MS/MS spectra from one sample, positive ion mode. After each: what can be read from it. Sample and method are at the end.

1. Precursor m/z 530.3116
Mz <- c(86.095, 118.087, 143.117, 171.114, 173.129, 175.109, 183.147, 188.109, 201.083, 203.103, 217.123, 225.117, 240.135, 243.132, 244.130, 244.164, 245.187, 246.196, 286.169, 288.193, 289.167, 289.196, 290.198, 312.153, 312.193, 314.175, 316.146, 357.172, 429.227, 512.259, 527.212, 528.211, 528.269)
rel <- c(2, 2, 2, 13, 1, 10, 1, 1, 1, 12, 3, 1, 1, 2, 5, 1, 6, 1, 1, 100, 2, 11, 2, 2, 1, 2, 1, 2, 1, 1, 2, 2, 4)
ion <- c(NA, NA, NA, "C8H15N2O2+", NA, "C7H15N2O3+", NA, NA, NA, "C8H15N2O4+", NA, NA, NA, NA, "C10H18N3O4+", NA, "C12H25N2O3+", NA, NA, "C13H26N3O4+", NA, NA, NA, NA, NA, NA, NA, NA, NA, NA, NA, NA, NA)
Call: Ion C24H44N5O8+, likely [M+H]+ of C24H43N5O8; structure open. Eluted at 2.4 min.

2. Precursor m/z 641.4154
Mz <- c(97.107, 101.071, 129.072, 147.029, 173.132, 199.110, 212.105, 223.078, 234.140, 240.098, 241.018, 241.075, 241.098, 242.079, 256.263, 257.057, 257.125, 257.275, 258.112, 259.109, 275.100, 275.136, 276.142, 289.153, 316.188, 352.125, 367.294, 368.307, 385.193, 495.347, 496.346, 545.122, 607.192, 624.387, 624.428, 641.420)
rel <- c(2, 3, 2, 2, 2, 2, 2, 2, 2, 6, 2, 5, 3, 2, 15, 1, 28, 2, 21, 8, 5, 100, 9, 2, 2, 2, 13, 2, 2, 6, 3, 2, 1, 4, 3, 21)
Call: Unassigned. Eluted at 5.5 min.

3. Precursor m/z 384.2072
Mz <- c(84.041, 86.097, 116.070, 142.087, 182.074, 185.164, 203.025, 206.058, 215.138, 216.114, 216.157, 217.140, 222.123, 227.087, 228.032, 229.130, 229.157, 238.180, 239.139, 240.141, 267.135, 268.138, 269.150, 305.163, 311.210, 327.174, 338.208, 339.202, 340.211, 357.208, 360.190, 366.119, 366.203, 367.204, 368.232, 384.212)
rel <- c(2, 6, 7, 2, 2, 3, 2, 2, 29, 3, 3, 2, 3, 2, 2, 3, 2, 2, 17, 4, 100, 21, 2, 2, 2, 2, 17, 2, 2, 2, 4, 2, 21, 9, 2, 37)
ion <- c(NA, "C5H12N+", "C5H10NO2+", NA, NA, NA, NA, NA, "C10H19N2O3+", NA, NA, NA, NA, NA, NA, NA, NA, NA, "C12H19N2O3+", NA, "C13H19N2O4+", NA, NA, NA, NA, NA, "C17H28N3O4+ (loss of CH2O2)", NA, NA, NA, NA, NA, "C18H28N3O5+ (loss of H2O)", NA, NA, "C18H30N3O6+ precursor")
Call: Ion C18H30N3O6+, likely [M+H]+ of C18H29N3O6; structure open. Eluted at 3.8 min.

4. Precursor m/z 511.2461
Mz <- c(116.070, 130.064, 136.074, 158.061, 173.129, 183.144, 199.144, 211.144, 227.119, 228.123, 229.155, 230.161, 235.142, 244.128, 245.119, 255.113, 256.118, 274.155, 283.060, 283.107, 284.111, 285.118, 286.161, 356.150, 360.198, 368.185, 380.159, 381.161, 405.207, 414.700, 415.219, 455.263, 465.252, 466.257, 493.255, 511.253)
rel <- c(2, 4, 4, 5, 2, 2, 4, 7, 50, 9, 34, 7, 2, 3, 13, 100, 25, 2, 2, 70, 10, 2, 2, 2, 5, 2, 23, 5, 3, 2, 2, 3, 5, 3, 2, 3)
ion <- c(NA, NA, NA, "C10H8NO+", NA, NA, "C10H19N2O2+", "C11H19N2O2+", "C14H15N2O+", NA, "C11H21N2O3+", NA, NA, NA, "C15H17O3+", "C15H15N2O2+", NA, NA, NA, NA, NA, NA, NA, NA, "C24H26NO2+", NA, "C21H22N3O4+", NA, NA, NA, NA, NA, "C26H33N4O4+ (loss of CH2O2)", NA, NA, "C27H35N4O6+ precursor")
Call: Ion C27H35N4O6+, likely [M+H]+ of C27H34N4O6; structure open. Eluted at 4.0 min.

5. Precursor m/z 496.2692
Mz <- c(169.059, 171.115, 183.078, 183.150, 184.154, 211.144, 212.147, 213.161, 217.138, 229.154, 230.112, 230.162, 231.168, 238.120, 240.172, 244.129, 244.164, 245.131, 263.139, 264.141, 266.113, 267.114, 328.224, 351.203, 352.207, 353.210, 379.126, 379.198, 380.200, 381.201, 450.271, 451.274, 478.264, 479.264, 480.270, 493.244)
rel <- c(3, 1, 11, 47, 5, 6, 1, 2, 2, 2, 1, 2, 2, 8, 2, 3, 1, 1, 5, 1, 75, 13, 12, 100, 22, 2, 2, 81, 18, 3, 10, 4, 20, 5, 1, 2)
ion <- c(NA, NA, "C8H11N2O3+", "C10H19N2O+", NA, "C11H19N2O2+", NA, NA, NA, NA, NA, NA, NA, "C11H16N3O3+", NA, NA, NA, NA, "C14H19N2O3+", NA, "C12H16N3O4+", NA, "C16H30N3O4+", "C17H27N4O4+", NA, NA, NA, "C18H27N4O5+", NA, NA, "C22H36N5O5+ (loss of CH2O2)", NA, "C23H36N5O6+ (loss of H2O)", NA, NA, NA)
Call: Ion C23H38N5O7+, likely [M+H]+ of C23H37N5O7; structure open. Likely class: Polypeptides. Eluted at 3.0 min.
Candidates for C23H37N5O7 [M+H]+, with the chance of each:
CCC(C)C(NC(=O)C1CCCN1C(=O)CNC(=O)C1CCC(=O)N1)C(=O)NC(C(=O)O)C(C)C (in silico): 15%
CC(C)CC(NC(=O)C1CCCN1C(=O)CNC(=O)C1CCC(=O)N1)C(=O)NC(C(=O)O)C(C)C (in silico): 4%
not listed: 81%

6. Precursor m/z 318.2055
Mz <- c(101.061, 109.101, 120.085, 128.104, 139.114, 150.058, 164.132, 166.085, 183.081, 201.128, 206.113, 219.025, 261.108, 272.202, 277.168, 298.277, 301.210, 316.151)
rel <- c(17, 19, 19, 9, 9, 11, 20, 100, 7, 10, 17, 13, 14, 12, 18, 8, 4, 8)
ion <- c("C5H9O2+", "C8H13+", NA, NA, NA, NA, NA, "C9H12NO2+", NA, "C14H17O+", NA, NA, NA, "C18H26NO+ (loss of CH2O2)", NA, NA, NA, NA)
Call: The ion is C19H28NO3+. Eluted at 5.4 min.

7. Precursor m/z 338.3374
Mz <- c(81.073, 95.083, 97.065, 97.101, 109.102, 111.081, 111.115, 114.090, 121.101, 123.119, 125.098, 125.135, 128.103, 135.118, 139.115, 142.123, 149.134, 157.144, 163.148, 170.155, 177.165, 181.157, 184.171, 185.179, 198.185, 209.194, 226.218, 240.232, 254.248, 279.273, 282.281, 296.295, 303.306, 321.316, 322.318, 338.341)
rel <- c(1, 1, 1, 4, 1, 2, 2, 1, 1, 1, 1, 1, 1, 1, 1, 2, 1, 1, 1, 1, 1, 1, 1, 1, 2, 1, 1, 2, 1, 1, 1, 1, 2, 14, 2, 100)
ion <- c(NA, NA, "C6H9O+", "C7H13+", "C8H13+", "C7H11O+", "C8H15+", "C6H12NO+", "C9H13+", NA, NA, NA, NA, "C10H15+", NA, "C8H16NO+", "C11H17+", NA, "C12H19+", "C10H20NO+", "C13H21+", NA, "C11H22NO+", NA, "C12H24NO+", NA, "C14H28NO+", "C15H30NO+ (loss of C7H14)", "C16H32NO+ (loss of C6H12)", NA, "C18H36NO+ (loss of C4H8)", "C19H38NO+ (loss of C3H6)", "C22H39+ (loss of H2O + NH3)", "C22H41O+ (loss of NH3)", NA, "C22H44NO+ precursor")
Call: Ion C22H44NO+, likely [M+H]+ of C22H43NO; structure open. Eluted at 8.3 min.

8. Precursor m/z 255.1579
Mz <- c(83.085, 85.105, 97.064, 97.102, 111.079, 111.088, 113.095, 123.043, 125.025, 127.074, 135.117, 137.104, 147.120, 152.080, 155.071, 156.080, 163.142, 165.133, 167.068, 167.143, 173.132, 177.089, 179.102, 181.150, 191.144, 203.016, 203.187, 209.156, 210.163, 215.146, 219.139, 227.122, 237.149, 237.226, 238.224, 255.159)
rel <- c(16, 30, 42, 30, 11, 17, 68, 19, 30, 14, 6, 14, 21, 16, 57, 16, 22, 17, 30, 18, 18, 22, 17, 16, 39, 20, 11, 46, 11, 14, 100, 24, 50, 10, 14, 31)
ion <- c("C6H11+", NA, "C6H9O+", "C7H13+", "C7H11O+", NA, "C7H13O+", "C7H7O2+", "C6H5O3+", "C7H11O2+", "C10H15+", NA, NA, NA, "C8H11O3+", NA, NA, NA, NA, "C11H19O+ (loss of C3H4O3)", "C13H17+ (loss of CH6O4)", NA, NA, NA, "C13H19O+ (loss of CH2O2 + H2O)", NA, NA, NA, NA, NA, "C14H19O2+ (loss of 2 H2O)", NA, "C14H21O3+ (loss of H2O)", NA, NA, "C14H23O4+ precursor")
Call: The ion is C14H23O4+. Eluted at 5.5 min.
Candidates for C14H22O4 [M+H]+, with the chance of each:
merulin A, CC1(C)CCC(=O)C2(C)OOC3CC12CCC3O: 12%
Merulinol A, CC1(C)CCC(=O)C2(C)OC3(O)CCC12CC3O: 10%
not listed: 78%

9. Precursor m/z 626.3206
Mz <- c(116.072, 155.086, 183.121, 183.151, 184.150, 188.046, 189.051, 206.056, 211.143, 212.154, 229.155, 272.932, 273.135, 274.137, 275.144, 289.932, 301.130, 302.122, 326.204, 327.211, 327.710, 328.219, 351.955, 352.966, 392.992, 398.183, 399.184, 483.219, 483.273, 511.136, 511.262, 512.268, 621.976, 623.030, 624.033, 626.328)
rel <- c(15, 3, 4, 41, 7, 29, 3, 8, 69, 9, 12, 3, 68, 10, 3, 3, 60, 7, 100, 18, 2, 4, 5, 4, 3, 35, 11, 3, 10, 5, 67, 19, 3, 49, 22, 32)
ion <- c("C5H10NO2+", NA, NA, "C10H19N2O+", NA, "C9H6N3O2+", NA, "C9H8N3O3+", NA, NA, "C11H21N2O3+", NA, NA, NA, NA, NA, NA, NA, "C11H28N5O6+", NA, NA, "C11H30N5O6+", NA, NA, NA, NA, NA, NA, NA, NA, NA, NA, NA, NA, NA, "C31H44N7O7+ precursor")
Call: Ion C31H44N7O7+, likely [M+H]+ of C31H43N7O7; structure open. Eluted at 4.5 min.

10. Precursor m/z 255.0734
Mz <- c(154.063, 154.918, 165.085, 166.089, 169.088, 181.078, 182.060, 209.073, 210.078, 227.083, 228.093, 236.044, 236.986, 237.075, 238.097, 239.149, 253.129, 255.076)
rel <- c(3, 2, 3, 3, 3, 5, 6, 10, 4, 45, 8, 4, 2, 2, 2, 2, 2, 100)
ion <- c(NA, NA, NA, NA, NA, "C12H9N2+ (loss of C2H2O3)", "C12H8NO+ (loss of C2H3NO2)", "C13H9N2O+ (loss of CH2O2)", NA, "C13H11N2O2+ (loss of CO)", NA, NA, NA, NA, NA, NA, NA, "C14H11N2O3+ precursor")
Call: Ion C14H11N2O3+, likely [M+H]+ of C14H10N2O3; structure open. Eluted at 4.2 min.
Candidates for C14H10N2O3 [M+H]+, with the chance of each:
9H-Pyrido(3,4-b)indole-3-carboxylic acid, 1-acetyl-, CC(=O)c1nc(C(=O)O)cc2c1[nH]c1ccccc12: 15%
O=C(O)c1cc2c([nH]c3ccccc32)c(C=CO)n1 (in silico): 10%
not listed: 75%

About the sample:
Instrument: maXis
Preparation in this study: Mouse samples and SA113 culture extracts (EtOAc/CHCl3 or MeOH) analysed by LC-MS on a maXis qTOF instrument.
Extract: methanol
Strain: SA113
Run type: medium control
Study: Staphylococcus aureus SA113 - Mice atopic dermatitis experiments
